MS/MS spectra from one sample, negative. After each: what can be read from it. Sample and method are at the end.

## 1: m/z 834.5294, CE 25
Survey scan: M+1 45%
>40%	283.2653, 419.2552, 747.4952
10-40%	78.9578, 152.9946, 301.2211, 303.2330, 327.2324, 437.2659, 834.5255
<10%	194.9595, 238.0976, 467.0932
Fragments are those of a phosphatidylserine. Mass fits PS 18:0_22:6, C46H78NO10P, as [M-H]-. Elutes at 843 s.
Annotated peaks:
- m/z 303.2330 C20H31O2-
- m/z 327.2324 C22H31O2-
- m/z 419.2552 C21H40O6P-
- m/z 437.2659 C21H42O7P-
- m/z 747.4952 C43H72O8P- (C3H5NO2 lost)
- m/z 834.5255 C46H77NO10P- precursor

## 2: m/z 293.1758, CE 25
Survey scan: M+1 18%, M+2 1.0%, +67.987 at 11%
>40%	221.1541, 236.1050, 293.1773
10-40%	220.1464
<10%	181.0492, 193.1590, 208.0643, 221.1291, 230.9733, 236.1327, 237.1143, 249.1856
Composition C17H25O4-; not identified further. Elutes at 844 s.
Annotated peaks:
- m/z 193.1590 C13H21O- (C4H4O3 lost)
- m/z 220.1464 C14H20O2-•
- m/z 221.1541 C14H21O2- (C3H4O2 lost)
- m/z 236.1050 C13H16O4-•
- m/z 249.1856 C16H25O2- (CO2 lost)
- m/z 293.1773 C17H25O4- precursor

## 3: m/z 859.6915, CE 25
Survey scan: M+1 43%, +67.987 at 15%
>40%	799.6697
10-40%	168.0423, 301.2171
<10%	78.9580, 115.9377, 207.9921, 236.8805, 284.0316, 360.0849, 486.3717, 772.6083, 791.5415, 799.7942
sphingomyelin; SM 42:1;O2; C47H95N2O6P; [M+HCOO]-. Elutes at 844 s.
Annotated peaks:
- m/z 168.0423 C4H11NO4P-
- m/z 301.2171 C20H29O2-
- m/z 799.6697 C46H92N2O6P- (C2H4O2 lost)

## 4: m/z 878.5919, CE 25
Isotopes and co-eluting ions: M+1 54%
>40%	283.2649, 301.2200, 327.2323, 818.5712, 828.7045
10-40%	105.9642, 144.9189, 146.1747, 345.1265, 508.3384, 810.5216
PC 18:0_22:6, C48H84NO8P, [M+HCOO]-; phosphatidylcholine by its class-specific fragments. Elutes at 845 s.
Annotated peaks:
- m/z 283.2649 C18H35O2-
- m/z 327.2323 C22H31O2-
- m/z 345.1265 C19H22O4P-
- m/z 810.5216 C48H75O8P-•
- m/z 818.5712 C47H81NO8P- (C2H4O2 lost)

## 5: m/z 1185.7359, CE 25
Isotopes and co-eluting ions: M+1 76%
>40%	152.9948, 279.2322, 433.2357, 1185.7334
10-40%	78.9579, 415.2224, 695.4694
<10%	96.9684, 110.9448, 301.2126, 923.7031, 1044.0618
No annotation. Elutes at 847 s.

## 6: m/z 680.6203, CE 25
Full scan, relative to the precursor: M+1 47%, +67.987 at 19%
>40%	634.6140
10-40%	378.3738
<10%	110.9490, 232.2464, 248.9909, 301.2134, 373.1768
Composition C42H82NO5-; not identified further. Class: Sphingolipids. Elutes at 848 s.
Annotated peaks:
- m/z 378.3738 C25H48NO-
- m/z 634.6140 C41H80NO3- (CH2O2 lost)

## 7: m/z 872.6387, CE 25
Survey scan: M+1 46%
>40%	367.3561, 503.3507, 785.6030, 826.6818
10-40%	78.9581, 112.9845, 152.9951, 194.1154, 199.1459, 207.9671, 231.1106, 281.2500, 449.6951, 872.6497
Level 3: PS 18:1_24:0 | C48H92NO10P | [M-H]-. Elutes at 849 s.
Annotated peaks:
- m/z 78.9581 O3P-
- m/z 152.9951 C3H6O5P-
- m/z 503.3507 C27H52O6P-

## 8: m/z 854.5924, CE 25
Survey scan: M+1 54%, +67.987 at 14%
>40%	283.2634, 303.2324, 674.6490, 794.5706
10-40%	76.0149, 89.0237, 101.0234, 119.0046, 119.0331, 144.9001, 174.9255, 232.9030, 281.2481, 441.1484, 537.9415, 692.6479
Fragments are those of a phosphatidylcholine. Mass fits PC 18:0_20:4, C46H84NO8P, as [M+HCOO]-. Elutes at 849 s.
Annotated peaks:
- m/z 89.0237 C3H5O3-
- m/z 101.0234 C4H5O3-
- m/z 281.2481 C18H33O2-
- m/z 283.2634 C18H35O2-
- m/z 303.2324 C20H31O2-
- m/z 794.5706 C45H81NO8P- (C2H4O2 lost)

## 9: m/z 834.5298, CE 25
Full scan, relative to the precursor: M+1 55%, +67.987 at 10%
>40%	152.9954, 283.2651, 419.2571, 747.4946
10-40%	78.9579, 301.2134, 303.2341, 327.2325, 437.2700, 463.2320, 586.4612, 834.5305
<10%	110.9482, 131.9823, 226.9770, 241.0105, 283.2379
phosphatidylserine; PS 18:0_22:6; C46H78NO10P; [M-H]-. Double-bond positions are not determined. Elutes at 850 s.
Annotated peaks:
- m/z 152.9954 C3H6O5P-
- m/z 327.2325 C22H31O2-
- m/z 419.2571 C21H40O6P-
- m/z 437.2700 C28H37O4-
- m/z 747.4946 C43H72O8P- (C3H5NO2 lost)
- m/z 834.5305 C46H77NO10P- precursor

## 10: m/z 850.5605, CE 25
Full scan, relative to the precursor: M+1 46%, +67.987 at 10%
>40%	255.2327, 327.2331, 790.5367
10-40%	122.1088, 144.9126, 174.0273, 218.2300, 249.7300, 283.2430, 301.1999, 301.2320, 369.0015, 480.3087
Lipid: PC 16:0_22:6 (C46H80NO8P, [M+HCOO]-). Elutes at 850 s.
Annotated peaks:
- m/z 255.2327 C16H31O2-
- m/z 283.2430 C21H31-
- m/z 327.2331 C22H31O2-
- m/z 369.0015 C14H10O10P-
- m/z 480.3087 C23H47NO7P-
- m/z 790.5367 C45H77NO8P- (C2H4O2 lost)

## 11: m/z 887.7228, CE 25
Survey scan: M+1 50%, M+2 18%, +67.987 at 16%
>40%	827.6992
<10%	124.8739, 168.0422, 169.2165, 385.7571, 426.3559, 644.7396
Fragments are those of a sphingomyelin. Mass fits SM 44:1;O2, C49H99N2O6P, as [M+HCOO]-. Elutes at 850 s.
Annotated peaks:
- m/z 168.0422 C4H11NO4P-
- m/z 827.6992 C48H96N2O6P- (C2H4O2 lost)

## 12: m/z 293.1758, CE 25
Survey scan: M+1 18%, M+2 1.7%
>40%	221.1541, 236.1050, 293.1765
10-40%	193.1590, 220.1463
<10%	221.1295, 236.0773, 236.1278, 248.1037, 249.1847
Composition C17H25O4-; not identified further. Elutes at 851 s.
Annotated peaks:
- m/z 193.1590 C13H21O- (C4H4O3 lost)
- m/z 220.1463 C14H20O2-•
- m/z 221.1541 C14H21O2- (C3H4O2 lost)
- m/z 236.1050 C13H16O4-•
- m/z 293.1765 C17H25O4- precursor

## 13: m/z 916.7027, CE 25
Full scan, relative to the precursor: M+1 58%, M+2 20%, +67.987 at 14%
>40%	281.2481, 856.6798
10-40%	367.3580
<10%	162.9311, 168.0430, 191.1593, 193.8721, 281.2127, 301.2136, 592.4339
Fragments are those of a phosphatidylcholine. Mass fits PC 18:1_24:0, C50H98NO8P, as [M+HCOO]-. Elutes at 851 s.
Annotated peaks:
- m/z 281.2481 C18H33O2-
- m/z 367.3580 C24H47O2-
- m/z 592.4339 C31H63NO7P-
- m/z 856.6798 C49H95NO8P- (C2H4O2 lost)

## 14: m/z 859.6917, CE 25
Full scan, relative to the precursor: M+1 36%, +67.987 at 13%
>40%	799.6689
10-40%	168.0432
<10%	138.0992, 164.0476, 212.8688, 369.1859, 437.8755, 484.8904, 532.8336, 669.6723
Lipid: SM 42:1;O2 (C47H95N2O6P, [M+HCOO]-). Elutes at 852 s.
Annotated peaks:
- m/z 168.0432 C4H11NO4P-
- m/z 799.6689 C46H92N2O6P- (C2H4O2 lost)

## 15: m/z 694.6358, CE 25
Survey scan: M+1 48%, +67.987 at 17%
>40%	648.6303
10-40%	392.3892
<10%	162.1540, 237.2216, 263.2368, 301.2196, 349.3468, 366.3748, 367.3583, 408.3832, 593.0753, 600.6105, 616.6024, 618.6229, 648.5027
Composition C43H84NO5-; not identified further. Elutes at 854 s.
Annotated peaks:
- m/z 392.3892 C26H50NO-
- m/z 648.6303 C42H82NO3- (CH2O2 lost)

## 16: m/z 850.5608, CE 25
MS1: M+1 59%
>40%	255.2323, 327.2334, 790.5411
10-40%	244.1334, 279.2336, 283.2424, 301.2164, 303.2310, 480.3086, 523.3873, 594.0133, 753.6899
phosphatidylcholine; PC 16:0_22:6; C46H80NO8P; [M+HCOO]-. Elutes at 857 s.
Annotated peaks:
- m/z 244.1334 C15H18NO2-
- m/z 255.2323 C16H31O2-
- m/z 279.2336 C18H31O2-
- m/z 283.2424 C21H31-
- m/z 301.2164 C20H29O2-
- m/z 327.2334 C22H31O2-
- m/z 480.3086 C23H47NO7P-
- m/z 523.3873 C30H53NO6-•

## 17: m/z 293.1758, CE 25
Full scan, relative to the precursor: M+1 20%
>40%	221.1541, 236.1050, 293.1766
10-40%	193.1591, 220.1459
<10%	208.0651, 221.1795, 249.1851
Composition C17H25O4-; not identified further. Elutes at 858 s.
Annotated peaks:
- m/z 193.1591 C13H21O- (C4H4O3 lost)
- m/z 220.1459 C14H20O2-•
- m/z 221.1541 C14H21O2- (C3H4O2 lost)
- m/z 236.1050 C13H16O4-•
- m/z 249.1851 C16H25O2- (CO2 lost)
- m/z 293.1766 C17H25O4- precursor

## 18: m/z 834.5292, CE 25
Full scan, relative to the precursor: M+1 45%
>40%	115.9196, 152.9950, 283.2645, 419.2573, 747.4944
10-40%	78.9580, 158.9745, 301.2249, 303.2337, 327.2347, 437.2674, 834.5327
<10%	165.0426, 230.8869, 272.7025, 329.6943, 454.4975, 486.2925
Ion C46H77NO10P-, likely [M-H]- of C46H78NO10P; structure open. Class: Glycerophospholipids. Elutes at 859 s.
Annotated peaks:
- m/z 152.9950 C3H6O5P-
- m/z 283.2645 C18H35O2-
- m/z 419.2573 C21H40O6P-
- m/z 437.2674 C21H42O7P-
- m/z 747.4944 C43H72O8P- (C3H5NO2 lost)
- m/z 834.5327 C46H77NO10P- precursor

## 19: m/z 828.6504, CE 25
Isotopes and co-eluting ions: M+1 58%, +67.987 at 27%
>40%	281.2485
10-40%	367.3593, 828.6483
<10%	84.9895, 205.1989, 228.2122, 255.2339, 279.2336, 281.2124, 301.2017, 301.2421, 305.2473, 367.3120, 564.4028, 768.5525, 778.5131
Ion C47H91NO8P-, likely [M-H]- of C47H92NO8P; structure open. Class: Glycerophospholipids. Elutes at 862 s.
Annotated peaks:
- m/z 281.2485 C18H33O2-
- m/z 301.2017 C16H29O5-
- m/z 564.4028 C29H59NO7P-
- m/z 828.6483 C47H91NO8P- precursor

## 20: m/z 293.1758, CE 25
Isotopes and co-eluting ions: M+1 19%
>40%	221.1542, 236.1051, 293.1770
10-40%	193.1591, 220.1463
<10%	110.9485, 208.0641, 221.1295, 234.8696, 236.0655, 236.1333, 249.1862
Composition C17H25O4-; not identified further. Elutes at 865 s.
Annotated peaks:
- m/z 193.1591 C13H21O- (C4H4O3 lost)
- m/z 220.1463 C14H20O2-•
- m/z 221.1542 C14H21O2- (C3H4O2 lost)
- m/z 236.1051 C13H16O4-•
- m/z 249.1862 C16H25O2- (CO2 lost)
- m/z 293.1770 C17H25O4- precursor

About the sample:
Sample origin: Mus musculus
Acquired on: Thermo Q Exactive Plus Orbitrap
Preparation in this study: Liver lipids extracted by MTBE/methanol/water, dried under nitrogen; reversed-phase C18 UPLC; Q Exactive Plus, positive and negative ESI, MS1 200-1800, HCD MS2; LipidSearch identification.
Run details: material: liver; genotype: wild type; time: 3 h NAC; treatment: 24 h fasting then N-acetylcysteine; method: negative mode, reversed phase C18
Study: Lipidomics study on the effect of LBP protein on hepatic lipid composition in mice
